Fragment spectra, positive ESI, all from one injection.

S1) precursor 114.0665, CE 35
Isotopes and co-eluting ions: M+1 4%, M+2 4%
68.050 1
72.045 1 C3H6NO+ (loss of CH2N2)
86.072 8 C3H8N3+ (loss of CO)
104.082 3
114.067 100 C4H8N3O+ (precursor)
-> Ion formula C4H8N3O+; adduct and structure open. Confidence 1.00. Observed at 222 s.
Possible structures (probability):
Creatinine, Cn1cc(O)nc1N as [M+H]+: 14%
Creatine, CN(CC(=O)O)C(=N)N as [M+H-H2O]+: 12%
something else: 74%

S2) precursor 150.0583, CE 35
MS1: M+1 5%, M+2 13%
56.050 24 C3H6N+ (loss of C2H6O2S)
61.011 15 C2H5S+ (loss of C3H7NO2)
74.061 4 C3H8NO+ (loss of C2H4OS)
87.027 5 C4H7S+ (loss of CH5NO2)
102.055 25 C4H8NO2+ (loss of CH4S)
104.053 100 C4H10NS+ (loss of CH2O2)
133.032 73 C5H9O2S+ (loss of NH3)
150.058 16 C5H12NO2S+ (precursor)
-> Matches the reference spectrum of Methionine. Formula C5H11NO2S, ion [M+H]+, structure OC(=O)C(N)CCSC. (Organic acids and derivatives > Carboxylic acids and derivatives). Observed at 283 s.

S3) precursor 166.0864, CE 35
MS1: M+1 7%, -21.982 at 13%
103.055 3
108.045 2
120.048 2
120.081 100 C8H10N+ phenylalanine immonium
124.087 6
131.049 3
166.087 5 C9H12NO2+ (precursor)
-> Best structure, with high confidence: Phenylalanine, NC(Cc1ccccc1)C(=O)O (C9H11NO2, [M+H]+). Likely class: Carboxylic acids and derivatives. Confidence 0.93. Observed at 219 s.
Possible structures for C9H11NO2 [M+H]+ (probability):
Phenylalanine, NC(Cc1ccccc1)C(=O)O: 93%
something else: 7%

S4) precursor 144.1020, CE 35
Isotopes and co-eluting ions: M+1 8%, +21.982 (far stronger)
72.081 22 C4H10N+ (loss of C3H4O2)
81.967 9
86.061 100 C4H8NO+ (loss of C3H6O)
100.067 11
100.077 8 C5H10NO+ (loss of C2H4O)
100.112 15 C6H14N+ (loss of CO2)
104.071 10 C4H10NO2+ (loss of C3H4)
121.967 12
128.071 14 C6H10NO2+ (loss of CH4)
-> Ion formula C7H14NO2+; adduct and structure open. Confidence 0.90. Observed at 248 s.

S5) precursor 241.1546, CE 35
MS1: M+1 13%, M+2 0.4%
58.066 1 C3H8N+
84.081 1 C5H10N+
125.108 1 C7H13N2+
128.107 1 C7H14NO+
171.113 2 C8H15N2O2+ (loss of C4H6O)
196.097 2 C10H14NO3+ (loss of C2H7N)
209.059 1
241.155 100 C12H21N2O3+ (precursor)
-> Tentative composition C12H21N2O3+. Confidence 0.78. Observed at 232 s.

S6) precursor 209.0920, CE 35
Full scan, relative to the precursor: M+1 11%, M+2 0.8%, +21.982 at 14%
74.024 13 C2H4NO2+
88.040 3 C3H6NO2+
94.066 99 C6H8N+ from *c1ccccc1N
99.008 16 C4H3O3+
104.050 3 C7H6N+
118.065 19 C8H8N+ (loss of C2H5NO3)
120.045 33 C7H6NO+ from *C(=O)c1ccccc1N
132.044 4 C8H6NO+ (loss of C2H7NO2)
136.076 61 C8H10NO+ from *CC(=O)c1ccccc1N
146.015 2
146.060 100 C9H8NO+ (loss of CH5NO2)
150.055 48 C8H8NO2+ (loss of C2H5NO)
163.087 8 C9H11N2O+ (loss of CH2O2)
164.071 12 C9H10NO2+ (loss of CH3NO)
174.055 70 C10H8NO2+ (loss of H2O + NH3)
192.066 55 C10H10NO3+ (loss of NH3)
-> Neutral formula C10H12N2O3 ([M+H]+); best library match Kynurenine, SMILES Nc1ccccc1C(=O)CC(N)C(=O)O. Belongs to Organooxygen compounds. Observed at 277 s.

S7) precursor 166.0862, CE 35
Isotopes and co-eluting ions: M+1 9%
103.055 3 C8H7+ (loss of CH5NO2)
120.081 100 C8H10N+ (loss of CH2O2)
131.049 3 C9H7O+ (loss of H2O + NH3)
166.087 3 C9H12NO2+ (precursor)
-> Putatively Phenylalanine (C9H11NO2, [M+H]+): NC(Cc1ccccc1)C(=O)O. Class: Carboxylic acids and derivatives. Observed at 242 s.

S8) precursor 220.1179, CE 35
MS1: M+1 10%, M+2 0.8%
69.071 3 C5H9+
72.045 8 C3H6NO+
85.065 8 C5H9O+
87.081 2 C5H11O+
90.056 100 C3H8NO2+
95.050 6 C6H7O+
98.024 8 C4H4NO2+
100.040 3 C4H6NO2+
103.076 13 C5H11O2+ from *C(O)C(C)(C)CO
113.060 2 C6H9O2+
116.035 21 C4H6NO3+ from *C(=O)NCCC(=O)O
124.076 17 C7H10NO+ (loss of C2H8O4)
142.086 12 C7H12NO2+ (loss of C2H6O3)
160.097 4 C7H14NO3+ from *CNC(=O)C(O)C(C)(C)CO
166.086 4 C9H12NO2+ (loss of 3 H2O)
174.113 4 C8H16NO3+ (loss of CH2O2)
184.097 34 C9H14NO3+ (loss of 2 H2O)
202.108 38 C9H16NO4+ (loss of H2O)
220.118 16 C9H18NO5+ (precursor)
-> pantothenic acid, C9H17NO5, [M+H]+, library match (level 2). SMILES CC(C)(CO)C(O)C(=O)NCCC(=O)O. Compound class: Organooxygen compounds. Observed at 187 s.

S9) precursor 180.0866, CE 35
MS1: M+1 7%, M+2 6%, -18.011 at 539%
85.029 11 C4H5O2+ (loss of C2H9NO3)
107.071 13 C4H11O3+ (loss of C2H3NO2)
134.081 14 C5H12NO3+ (loss of CH2O2)
144.066 29 C6H10NO3+ (loss of 2 H2O)
162.076 100 C6H12NO4+ (loss of H2O)
-> C6H14NO5+; most likely C6H13NO5 as [M+H]+. No structure assigned. Confidence 0.77. Observed at 223 s.
Possible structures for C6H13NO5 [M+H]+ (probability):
2-amino-3,4,5,6-tetrahydroxyhexanal, NC(C=O)C(O)C(O)C(O)CO: 27%
Glucosamine, NC1C(O)OC(CO)C(O)C1O: 8%
Kanosamine, NC(C(O)C=O)C(O)C(O)CO: 4%
something else: 61%

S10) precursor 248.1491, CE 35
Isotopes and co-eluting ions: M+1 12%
60.082 8 C3H10N+
85.029 100 C4H5O2+
87.045 5
103.039 18 C4H7O3+
105.055 2
124.087 3
144.102 6 C7H14NO2+
145.050 7
189.076 19 C8H13O5+ (loss of C3H9N)
248.149 46 C11H22NO5+ (precursor)
-> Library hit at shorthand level: CAR 4:0;O | C11H21NO5 | [M+H]+. Compound class: acylcarnitine. Observed at 284 s.

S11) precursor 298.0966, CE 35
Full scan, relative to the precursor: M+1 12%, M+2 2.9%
61.011 4 C2H5S+
97.029 3 C5H5O2+
136.062 100 C5H6N5+ protonated adenine
145.032 3 C6H9O2S+
-> 5'-methylthioadenosine, C11H15N5O3S, [M+H]+, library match (level 2). SMILES CSCC1OC(n2cnc3c(N)ncnc32)C(O)C1O. (Nucleosides, nucleotides, and analogues / 5-deoxyribonucleosides). Observed at 168 s.

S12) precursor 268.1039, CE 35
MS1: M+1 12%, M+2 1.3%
136.062 100 C5H6N5+
268.104 3 C10H14N5O4+ (precursor)
-> Ion formula C10H14N5O4+; adduct and structure open. Confidence 0.92. Observed at 206 s.
Possible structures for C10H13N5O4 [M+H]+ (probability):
Adenosine, Nc1ncnc2c1ncn2C1OC(CO)C(O)C1O: 27%
2-(hydroxymethyl)-5-(2-imino-1H-purin-9-yl)oxolane-3,4-diol, N=c1nc2c(c[nH]1)ncn2C1OC(CO)C(O)C1O: 4%
something else: 69%

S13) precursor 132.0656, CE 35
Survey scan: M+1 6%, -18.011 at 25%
72.045 31 C3H6NO+ (loss of C2H4O2)
84.045 2
86.061 16 C4H8NO+ (loss of CH2O2)
86.097 11
88.040 5 C3H6NO2+ (loss of C2H4O)
90.034 2
90.056 100 C3H8NO2+ (loss of C2H2O)
114.055 47 C5H8NO2+ (loss of H2O)
132.066 17 C5H10NO3+ (precursor)
-> C5H10NO3+; most likely C5H9NO3 as [M+H]+. No structure assigned. Likely class: Carboxylic acids and derivatives. Confidence 1.00. Observed at 235 s.
Possible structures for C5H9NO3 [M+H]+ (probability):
N-Acetyl-beta-alanine, CC(=O)NCCC(=O)O: 43%
N-acetylalanine, CC(=O)NC(C)C(=O)O: 14%
something else: 43%

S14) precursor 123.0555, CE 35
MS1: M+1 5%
80.050 8 C5H6N+ (loss of HNCO)
96.045 3 C5H6NO+ (loss of HCN)
100.025 1
106.029 1 C6H4NO+ (loss of NH3)
118.035 1
123.056 100 C6H7N2O+ (precursor)
-> Best structure, with high confidence: Nicotinamide, NC(=O)c1cccnc1 (C6H6N2O, [M+H]+). Likely class: Pyridines and derivatives. Confidence 0.90. Observed at 190 s.
Possible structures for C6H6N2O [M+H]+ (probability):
Nicotinamide, NC(=O)c1cccnc1: 90%
Isonicotinamide, NC(=O)c1ccncc1: 4%
something else: 6%

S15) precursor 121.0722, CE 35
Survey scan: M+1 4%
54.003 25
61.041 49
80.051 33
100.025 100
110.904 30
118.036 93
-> No confident match or formula. Observed at 270 s.

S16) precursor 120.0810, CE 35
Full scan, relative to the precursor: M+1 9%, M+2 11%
56.050 1
74.061 3
91.055 1 C7H7+ (loss of CH3N)
93.070 6 C7H9+ (loss of HCN)
103.055 19 C8H7+ (loss of NH3)
118.066 1
120.081 100 C8H10N+ (precursor)
-> Ion formula C8H10N+; adduct and structure open. Confidence 1.00. Observed at 248 s.

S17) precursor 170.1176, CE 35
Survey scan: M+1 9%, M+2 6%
57.071 4
67.055 18 C5H7+
69.034 7 C4H5O+
69.071 4 C5H9+
72.045 3
79.055 24 C6H7+ (loss of C3H9NO2)
81.071 11 C6H9+ (loss of C3H7NO2)
83.086 62 C6H11+ (loss of C3H5NO2)
86.061 10 C4H8NO+ (loss of C5H8O)
92.050 4
93.058 5
93.070 16 C7H9+ (loss of C2H7NO2)
97.102 100 C7H13+ (loss of C2H3NO2)
100.076 7 C5H10NO+ (loss of C4H6O)
100.113 14 C6H14N+ (loss of C3H2O2)
107.086 90 C8H11+ (loss of CH5NO2)
109.102 11 C8H13+ (loss of CH3NO2)
110.072 8
111.081 5 C7H11O+ (loss of C2H5NO)
117.070 4
124.076 7 C7H10NO+ (loss of C2H6O)
124.112 52 C8H14N+ (loss of CH2O2)
125.096 93 C8H13O+ (loss of CH3NO)
135.081 38 C9H11O+ (loss of H2O + NH3)
142.123 32 C8H16NO+ (loss of CO)
152.107 4 C9H14NO+ (loss of H2O)
153.091 15 C9H13O2+ (loss of NH3)
170.118 55 C9H16NO2+ (precursor)
-> Ion formula C9H16NO2+; adduct and structure open. Confidence 1.00. Observed at 187 s.
Possible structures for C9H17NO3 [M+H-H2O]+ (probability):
9-amino-9-oxononanoic acid, NC(=O)CCCCCCCC(=O)O: 10%
something else: 90%

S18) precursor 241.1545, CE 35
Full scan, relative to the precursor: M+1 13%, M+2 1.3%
58.066 1 C3H8N+
84.081 1 C5H10N+
125.107 1 C7H13N2+
128.108 1 C7H14NO+
171.113 3 C8H15N2O2+ (loss of C4H6O)
196.097 2 C10H14NO3+ (loss of C2H7N)
209.060 1
241.155 100 C12H21N2O3+ (precursor)
-> Tentative composition C12H21N2O3+. Confidence 0.78. Observed at 261 s.

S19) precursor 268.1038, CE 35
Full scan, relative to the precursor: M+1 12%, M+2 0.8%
136.062 100 C5H6N5+
268.105 3 C10H14N5O4+ (precursor)
-> Ion formula C10H14N5O4+; adduct and structure open. Confidence 1.00. Observed at 229 s.
Possible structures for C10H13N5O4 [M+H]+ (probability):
Adenosine, Nc1ncnc2c1ncn2C1OC(CO)C(O)C1O: 27%
2-(hydroxymethyl)-5-(2-imino-1H-purin-9-yl)oxolane-3,4-diol, N=c1nc2c(c[nH]1)ncn2C1OC(CO)C(O)C1O: 4%
2-(6-aminopurin-9-yl)-5-methoxyoxolane-3,4-diol, COC1OC(n2cnc3c(N)ncnc32)C(O)C1O: 3%
something else: 66%

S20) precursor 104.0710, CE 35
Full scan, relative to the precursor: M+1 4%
56.050 9 C3H6N+ (loss of CH4O2)
57.034 16 C3H5O+ (loss of CH5NO)
58.066 5 C3H8N+ (loss of CH2O2)
61.011 32
86.061 100 C4H8NO+ (loss of H2O)
104.071 91 C4H10NO2+ (precursor)
-> C4H10NO2+; most likely C4H9NO2 as [M+H]+. No structure assigned. Confidence 0.99. Observed at 290 s.
Possible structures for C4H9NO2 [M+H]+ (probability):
3-aminoisobutanoic acid, CC(CN)C(=O)O: 30%
something else: 70%

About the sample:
Source: Mus musculus
MS platform: Thermo Q Exactive Orbitrap
Study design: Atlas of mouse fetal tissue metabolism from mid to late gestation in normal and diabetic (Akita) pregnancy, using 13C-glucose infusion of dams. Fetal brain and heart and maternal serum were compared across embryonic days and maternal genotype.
Sample metadata: health: diabetic pregnancy (hyperglycemic); genotype: Akita diabetic dam; treatment: 13C-glucose infusion of dam for 3 hours; material: fetal heart; time: embryonic day 15
Study: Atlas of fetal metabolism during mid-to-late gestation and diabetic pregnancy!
